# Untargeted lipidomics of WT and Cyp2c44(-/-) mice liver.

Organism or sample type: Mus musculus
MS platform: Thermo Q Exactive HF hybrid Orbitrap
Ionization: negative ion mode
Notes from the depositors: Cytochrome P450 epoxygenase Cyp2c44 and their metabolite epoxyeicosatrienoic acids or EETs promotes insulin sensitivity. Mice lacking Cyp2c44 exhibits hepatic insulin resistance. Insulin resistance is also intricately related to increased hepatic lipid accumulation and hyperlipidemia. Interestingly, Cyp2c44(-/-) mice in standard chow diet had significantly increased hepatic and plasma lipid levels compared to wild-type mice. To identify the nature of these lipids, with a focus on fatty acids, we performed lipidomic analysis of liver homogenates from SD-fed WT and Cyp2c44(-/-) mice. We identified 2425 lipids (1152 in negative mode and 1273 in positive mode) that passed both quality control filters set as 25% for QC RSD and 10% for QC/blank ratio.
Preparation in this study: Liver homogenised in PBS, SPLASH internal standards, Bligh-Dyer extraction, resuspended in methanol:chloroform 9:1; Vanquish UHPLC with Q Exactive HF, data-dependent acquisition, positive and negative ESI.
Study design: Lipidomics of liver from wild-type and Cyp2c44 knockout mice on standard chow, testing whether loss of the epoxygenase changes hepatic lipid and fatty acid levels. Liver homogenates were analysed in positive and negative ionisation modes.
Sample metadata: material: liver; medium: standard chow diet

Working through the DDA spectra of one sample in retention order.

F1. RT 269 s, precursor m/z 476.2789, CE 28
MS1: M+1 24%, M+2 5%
{"peaks": [[279.2334, 100, "C18H31O2-"], [280.2372, 7], [476.2789, 29, "precursor"]]}
lysophosphatidylethanolamine; LPE 18:2; C23H44NO7P; [M-H]-.

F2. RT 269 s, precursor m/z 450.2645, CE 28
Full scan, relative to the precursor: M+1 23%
{"peaks": [[61.9883, 9], [78.9587, 5, "O3P-"], [83.9599, 4], [115.0104, 5], [177.0100, 15], [196.0385, 8, "C5H11NO5P-"], [253.2176, 100, "C16H29O2-"], [254.2218, 6], [300.9547, 8], [314.9921, 3], [326.8661, 3], [388.9254, 4], [407.3525, 6], [450.2633, 40, "precursor"]]}
lysophosphatidylethanolamine; LPE 16:1; C21H42NO7P; [M-H]-.

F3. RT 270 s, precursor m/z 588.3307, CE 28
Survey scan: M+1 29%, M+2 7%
{"peaks": [[57.0350, 9, "C3H5O-"], [61.9884, 17], [68.9949, 8], [94.1273, 6], [112.9861, 16], [197.9335, 6], [206.8976, 6], [224.0697, 12, "C7H15NO5P-"], [241.7307, 5], [300.9769, 7], [303.2346, 81, "C20H31O2-"], [304.2382, 12], [528.3099, 100, "C27H47NO7P- loss of C2H4O2"], [529.3146, 11], [588.3349, 7, "precursor"]]}
Level 3: LPC 20:4 | C28H50NO7P | [M+HCOO]-. The chain is known only by its carbons and double bonds.
